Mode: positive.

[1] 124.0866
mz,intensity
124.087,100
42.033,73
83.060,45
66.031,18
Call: Composition C6H10N3+; not identified further. (p = 0.98). RT = 4.7 min.
Peak formulas, by exact mass: 42.033: C2H4N+ (loss of C4H6N2) | 83.060: C4H7N2+ (loss of C2H3N) | 124.087: C6H10N3+ (precursor)

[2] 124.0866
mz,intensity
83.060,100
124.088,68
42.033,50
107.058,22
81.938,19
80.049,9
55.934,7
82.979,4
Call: Composition C6H10N3+; not identified further. (p = 1.00). RT = 4.6 min.
Peak formulas, by exact mass: 42.033: C2H4N+ (loss of C4H6N2) | 80.049: C5H6N+ (loss of CH4N2) | 83.060: C4H7N2+ (loss of C2H3N) | 124.088: C6H10N3+ (precursor)

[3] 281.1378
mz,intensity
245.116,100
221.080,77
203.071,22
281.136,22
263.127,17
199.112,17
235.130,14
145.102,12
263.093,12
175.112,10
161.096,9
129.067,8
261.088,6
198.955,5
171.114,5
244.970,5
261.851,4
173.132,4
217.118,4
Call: Ion C15H21O5+, likely [M+H]+ of C15H20O5; structure open. (p = 0.93). RT = 4.9 min.
Chance of each structure: Koningic acid, CC(C)C1CCC2(CO2)C2C(=O)OCC(C(=O)O)=CC12 as [M+H]+ (0.45) | CC(C)C1CCC2=C(C(=O)OC2)C1C=C(CO)C(=O)O as [M+H]+ (0.13) | Hydroheptilidic-acid, CC(C)C1CCC2(O)COC(=O)C2C1C=C(CO)C(=O)O as [M+H-H2O]+ (0.04) | CC1CC(O)C(C(C)C)c2cc(C(=O)O)c(O)c(O)c21 as [M+H]+ (0.04) | none of these (0.34)
Peak formulas, by exact mass: 145.102: C11H13+ (loss of C4H8O5) | 161.096: C11H13O+ (loss of C4H8O4) | 173.132: C13H17+ (loss of C2H4O5) | 175.112: C12H15O+ (loss of C3H6O4) | 199.112: C14H15O+ (loss of CH6O4) | 221.080: C12H13O4+ (loss of C3H8O) | 245.116: C15H17O3+ (loss of 2 H2O) | 263.127: C15H19O4+ (loss of H2O) | 281.136: C15H21O5+ (precursor)

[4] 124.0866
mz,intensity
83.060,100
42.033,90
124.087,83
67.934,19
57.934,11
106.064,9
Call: Composition C6H10N3+; not identified further. (p = 1.00). RT = 4.8 min.
Peak formulas, by exact mass: 42.033: C2H4N+ (loss of C4H6N2) | 83.060: C4H7N2+ (loss of C2H3N) | 124.087: C6H10N3+ (precursor)

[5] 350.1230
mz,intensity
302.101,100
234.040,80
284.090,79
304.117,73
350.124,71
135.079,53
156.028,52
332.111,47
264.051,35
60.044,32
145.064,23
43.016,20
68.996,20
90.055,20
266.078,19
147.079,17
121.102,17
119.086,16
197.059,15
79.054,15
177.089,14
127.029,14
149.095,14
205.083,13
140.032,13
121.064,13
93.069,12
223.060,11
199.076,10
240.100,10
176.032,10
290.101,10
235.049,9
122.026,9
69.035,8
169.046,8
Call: Ion C17H20NO7+, likely [M+H]+ of C17H19NO7; structure open. (p = 0.96). RT = 5.2 min.
Peak formulas, by exact mass: 60.044: C2H6NO+ | 68.996: C3HO2+ | 79.054: C6H7+ | 90.055: C3H8NO2+ | 93.069: C7H9+ | 119.086: C9H11+ | 121.064: C8H9O+ | 121.102: C9H13+ | 135.079: C9H11O+ | 145.064: C10H9O+ | 149.095: C10H13O+ | 156.028: C6H6NO4+ (loss of C11H14O3) | 197.059: C13H9O2+ (loss of C4H11NO5) | 199.076: C13H11O2+ (loss of C4H9NO5) | 223.060: C11H11O5+ (loss of C6H9NO2) | 234.040: C11H8NO5+ (loss of C6H12O2) | 240.100: C15H14NO2+ (loss of C2H6O5) | 264.051: C12H10NO6+ (loss of C5H10O) | 266.078: C13H14O6+• | 284.090: C16H14NO4+ (loss of CH6O3) | 290.101: C15H16NO5+ (loss of C2H4O2) | 302.101: C16H16NO5+ (loss of CH4O2) | 304.117: C16H18NO5+ (loss of CH2O2) | 332.111: C17H18NO6+ (loss of H2O) | 350.124: C17H20NO7+ (precursor)

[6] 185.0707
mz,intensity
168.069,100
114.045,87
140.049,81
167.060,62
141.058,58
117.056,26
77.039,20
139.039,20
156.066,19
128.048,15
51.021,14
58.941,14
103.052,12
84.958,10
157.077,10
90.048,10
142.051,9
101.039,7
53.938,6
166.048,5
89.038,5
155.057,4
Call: Ion C11H9N2O+, likely [M+H]+ of C11H8N2O; structure open. (p = 0.97). RT = 4.8 min.
Chance of each structure: [O-][n+]1ccc2c(c1)[nH]c1ccccc12 as [M+H]+ (in silico) (0.07) | 1-hydroxy-9H-pyrido[2,3-b]indol-1-ium, O[n+]1cccc2c3ccccc3[nH]c21 as [M+H]+ (0.06) | none of these (0.87)
Peak formulas, by exact mass: 77.039: C6H5+ (loss of C5H4N2O) | 89.038: C7H5+ (loss of C4H4N2O) | 101.039: C8H5+ (loss of C3H4N2O) | 117.056: C8H7N+• | 140.049: C10H6N+ (loss of CH3NO) | 141.058: C10H7N+• | 157.077: C10H9N2+ (loss of CO) | 167.060: C11H7N2+ (loss of H2O) | 168.069: C11H8N2+•

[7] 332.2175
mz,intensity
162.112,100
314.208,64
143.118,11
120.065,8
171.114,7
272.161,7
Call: Ion C15H30N3O5+, likely [M+H]+ of C15H29N3O5; structure open. Likely class: Carboxylic acids and derivatives. (p = 0.99). RT = 4.3 min.
Peak formulas, by exact mass: 120.065: C4H10NO3+ | 143.118: C7H15N2O+ (loss of C8H15NO4) | 162.112: C7H16NO3+ (loss of C8H14N2O2) | 314.208: C15H28N3O4+ (loss of H2O)

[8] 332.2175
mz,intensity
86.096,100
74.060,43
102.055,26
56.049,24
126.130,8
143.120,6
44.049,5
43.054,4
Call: Ion C15H30N3O5+, likely [M+H]+ of C15H29N3O5; structure open. Likely class: Carboxylic acids and derivatives. (p = 0.99). RT = 4.3 min.
Peak formulas, by exact mass: 43.054: C3H7+ | 44.049: C2H6N+ | 56.049: C3H6N+ | 74.060: C3H8NO+ | 86.096: C5H12N+ | 102.055: C4H8NO2+

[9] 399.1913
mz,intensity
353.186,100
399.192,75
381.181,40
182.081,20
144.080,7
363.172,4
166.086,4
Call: Ion C22H27N2O5+, likely [M+H]+ of C22H26N2O5; structure open. (p = 0.96). RT = 5.3 min.
Peak formulas, by exact mass: 144.080: C10H10N+ | 166.086: C9H12NO2+ | 182.081: C9H12NO3+ | 353.186: C21H25N2O3+ (loss of CH2O2) | 381.181: C22H25N2O4+ (loss of H2O) | 399.192: C22H27N2O5+ (precursor)

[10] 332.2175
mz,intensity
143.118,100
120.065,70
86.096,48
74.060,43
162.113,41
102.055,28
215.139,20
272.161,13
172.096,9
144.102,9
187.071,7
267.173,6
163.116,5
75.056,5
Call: Ion C15H30N3O5+, likely [M+H]+ of C15H29N3O5; structure open. Likely class: Carboxylic acids and derivatives. (p = 1.00). RT = 4.3 min.
Peak formulas, by exact mass: 74.060: C3H8NO+ | 75.056: C2H7N2O+ | 86.096: C5H12N+ | 102.055: C4H8NO2+ | 120.065: C4H10NO3+ | 143.118: C7H15N2O+ (loss of C8H15NO4) | 144.102: C7H14NO2+ (loss of C8H16N2O3) | 162.113: C7H16NO3+ (loss of C8H14N2O2) | 172.096: C8H14NO3+ (loss of C7H16N2O2) | 187.071: C7H11N2O4+ (loss of C8H19NO) | 215.139: C10H19N2O3+ (loss of C5H11NO2)

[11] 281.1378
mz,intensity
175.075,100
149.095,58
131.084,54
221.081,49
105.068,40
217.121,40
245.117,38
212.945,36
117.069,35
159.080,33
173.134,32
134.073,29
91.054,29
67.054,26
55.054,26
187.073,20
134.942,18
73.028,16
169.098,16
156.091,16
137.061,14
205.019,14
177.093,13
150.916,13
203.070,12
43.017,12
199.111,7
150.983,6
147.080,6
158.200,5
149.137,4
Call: Ion C15H21O5+, likely [M+H]+ of C15H20O5; structure open. (p = 0.94). RT = 4.9 min.
Chance of each structure: Koningic acid, CC(C)C1CCC2(CO2)C2C(=O)OCC(C(=O)O)=CC12 as [M+H]+ (0.18) | CC(C)C1CCC2=C(C(=O)OC2)C1C=C(CO)C(=O)O as [M+H]+ (0.07) | Artemisitene, C=C1C(=O)OC2OC3(C)CCC4C(C)CCC1C24OO3 as [M+H]+ (0.06) | Hydroheptilidic-acid, CC(C)C1CCC2(O)COC(=O)C2C1C=C(CO)C(=O)O as [M+H-H2O]+ (0.05) | none of these (0.64)
Peak formulas, by exact mass: 55.054: C4H7+ | 67.054: C5H7+ | 73.028: C3H5O2+ | 91.054: C7H7+ (loss of C8H14O5) | 131.084: C10H11+ (loss of C5H10O5) | 134.073: C9H10O+• | 147.080: C10H11O+ (loss of C5H10O4) | 149.095: C10H13O+ (loss of C5H8O4) | 159.080: C11H11O+ (loss of C4H10O4) | 175.075: C11H11O2+ (loss of C4H10O3) | 199.111: C14H15O+ (loss of CH6O4) | 203.070: C12H11O3+ (loss of C3H10O2) | 217.121: C14H17O2+ (loss of CH2O2 + H2O) | 221.081: C12H13O4+ (loss of C3H8O) | 245.117: C15H17O3+ (loss of 2 H2O)

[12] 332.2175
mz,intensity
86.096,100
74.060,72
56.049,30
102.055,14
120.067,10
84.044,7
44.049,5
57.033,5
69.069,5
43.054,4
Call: Ion C15H30N3O5+, likely [M+H]+ of C15H29N3O5; structure open. Likely class: Carboxylic acids and derivatives. (p = 0.99). RT = 4.3 min.
Peak formulas, by exact mass: 43.054: C3H7+ | 44.049: C2H6N+ | 56.049: C3H6N+ | 57.033: C3H5O+ | 69.069: C5H9+ | 74.060: C3H8NO+ | 84.044: C4H6NO+ | 86.096: C5H12N+ | 102.055: C4H8NO2+

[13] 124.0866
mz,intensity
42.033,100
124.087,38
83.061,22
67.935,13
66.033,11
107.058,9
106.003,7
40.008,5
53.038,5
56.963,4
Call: Ion C6H10N3+, likely [M+H]+ of C6H9N3; structure open. (p = 0.97). RT = 5.2 min.
Chance of each structure for C6H9N3 [M+H]+: 2,4,6-trimethyl-1,3,5-triazine, Cc1nc(C)nc(C)n1 (0.15) | Cyanomethine, Cc1cc(N)nc(C)n1 (0.09) | 2,5-dimethylpyrimidin-4-amine, Cc1ncc(C)c(N)n1 (0.03) | none of these (0.73)
Peak formulas, by exact mass: 42.033: C2H4N+ (loss of C4H6N2) | 53.038: C4H5+ (loss of C2H5N3) | 66.033: C4H4N+ (loss of C2H6N2) | 83.061: C4H7N2+ (loss of C2H3N) | 124.087: C6H10N3+ (precursor)

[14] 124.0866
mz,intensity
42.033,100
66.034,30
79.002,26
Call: Ion C6H10N3+, likely [M+H]+ of C6H9N3; structure open. (p = 0.92). RT = 4.7 min.
Chance of each structure for C6H9N3 [M+H]+: 2-amino-4,6-dimethylpyrimidine, Cc1cc(C)nc(N)n1 (0.33) | 2,5-dimethylpyrimidin-4-amine, Cc1ncc(C)c(N)n1 (0.12) | none of these (0.55)
Peak formulas, by exact mass: 42.033: C2H4N+ (loss of C4H6N2) | 66.034: C4H4N+ (loss of C2H6N2)

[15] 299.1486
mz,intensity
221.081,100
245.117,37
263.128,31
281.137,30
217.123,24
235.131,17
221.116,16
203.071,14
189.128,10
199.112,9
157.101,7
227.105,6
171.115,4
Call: Ion C15H23O6+, likely [M+H]+ of C15H22O6; structure open. Likely class: Prenol lipids. (p = 0.95). RT = 4.9 min.
Peak formulas, by exact mass: 157.101: C12H13+ (loss of C3H10O6) | 171.115: C13H15+ (loss of C2H8O6) | 189.128: C13H17O+ (loss of C2H6O5) | 199.112: C14H15O+ (loss of CH8O5) | 203.071: C12H11O3+ (loss of C3H12O3) | 217.123: C14H17O2+ (loss of CH6O4) | 221.081: C12H13O4+ (loss of C3H10O2) | 221.116: C13H17O3+ (loss of C2H6O3) | 227.105: C15H15O2+ (loss of H8O4) | 235.131: C14H19O3+ (loss of CH2O2 + H2O) | 245.117: C15H17O3+ (loss of 3 H2O) | 263.128: C15H19O4+ (loss of 2 H2O) | 281.137: C15H21O5+ (loss of H2O)

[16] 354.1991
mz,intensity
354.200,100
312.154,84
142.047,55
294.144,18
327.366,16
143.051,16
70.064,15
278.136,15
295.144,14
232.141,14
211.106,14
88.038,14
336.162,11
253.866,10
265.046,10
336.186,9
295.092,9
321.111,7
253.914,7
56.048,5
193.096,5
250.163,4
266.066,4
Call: Ion C15H29N3NaO5+, likely [M+Na]+ of C15H29N3O5; structure open. Likely class: Carboxylic acids and derivatives. Another ion of the same compound would help confirm this. (p = 0.90). RT = 4.4 min.
Peak formulas, by exact mass: 56.048: C3H6N+ | 142.047: C4H9NNaO3+ | 193.096: C10H13N2O2+ (loss of C5H16NNaO3) | 211.106: C8H16N2NaO3+ (loss of C7H13NO2) | 232.141: C11H19N3NaO+ (loss of C4H10O4) | 250.163: C11H24NO5+ (loss of C4H5N2Na) | 278.136: C13H21NNaO4+ (loss of C2H8N2O) | 312.154: C12H23N3NaO5+ (loss of C3H6) | 354.200: C15H29N3NaO5+ (precursor)

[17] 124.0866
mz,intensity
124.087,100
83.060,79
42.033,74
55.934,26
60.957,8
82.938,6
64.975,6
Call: Composition C6H10N3+; not identified further. (p = 1.00). RT = 5.0 min.
Peak formulas, by exact mass: 42.033: C2H4N+ (loss of C4H6N2) | 83.060: C4H7N2+ (loss of C2H3N) | 124.087: C6H10N3+ (precursor)

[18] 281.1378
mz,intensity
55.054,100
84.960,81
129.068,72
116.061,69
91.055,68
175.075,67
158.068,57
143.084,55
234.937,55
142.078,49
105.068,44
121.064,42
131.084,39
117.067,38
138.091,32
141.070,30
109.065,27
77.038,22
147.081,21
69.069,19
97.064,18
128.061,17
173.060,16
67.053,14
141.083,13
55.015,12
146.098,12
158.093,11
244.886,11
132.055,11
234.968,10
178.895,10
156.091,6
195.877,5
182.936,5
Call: Ion C15H21O5+, likely [M+H]+ of C15H20O5; structure open. (p = 0.93). RT = 4.9 min.
Peak formulas, by exact mass: 55.054: C4H7+ | 69.069: C5H9+ | 77.038: C6H5+ | 91.055: C7H7+ (loss of C8H14O5) | 97.064: C6H9O+ (loss of C9H12O4) | 109.065: C7H9O+ (loss of C8H12O4) | 116.061: C9H8+• | 121.064: C8H9O+ (loss of C7H12O4) | 128.061: C10H8+• | 141.070: C11H9+ (loss of C4H12O5) | 142.078: C11H10+• | 143.084: C11H11+ (loss of C4H10O5) | 147.081: C10H11O+ (loss of C5H10O4) | 175.075: C11H11O2+ (loss of C4H10O3)

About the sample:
Source: Aspergillus section Flavi
Acquired on: Agilent Quadrupole Time-of-Flight LC/MS
Study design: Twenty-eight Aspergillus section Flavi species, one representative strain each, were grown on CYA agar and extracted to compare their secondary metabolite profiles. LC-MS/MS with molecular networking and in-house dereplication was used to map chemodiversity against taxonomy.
Time: 7 days
Material: agar culture plugs
Medium: Czapek yeast agar (CYA)
Extract: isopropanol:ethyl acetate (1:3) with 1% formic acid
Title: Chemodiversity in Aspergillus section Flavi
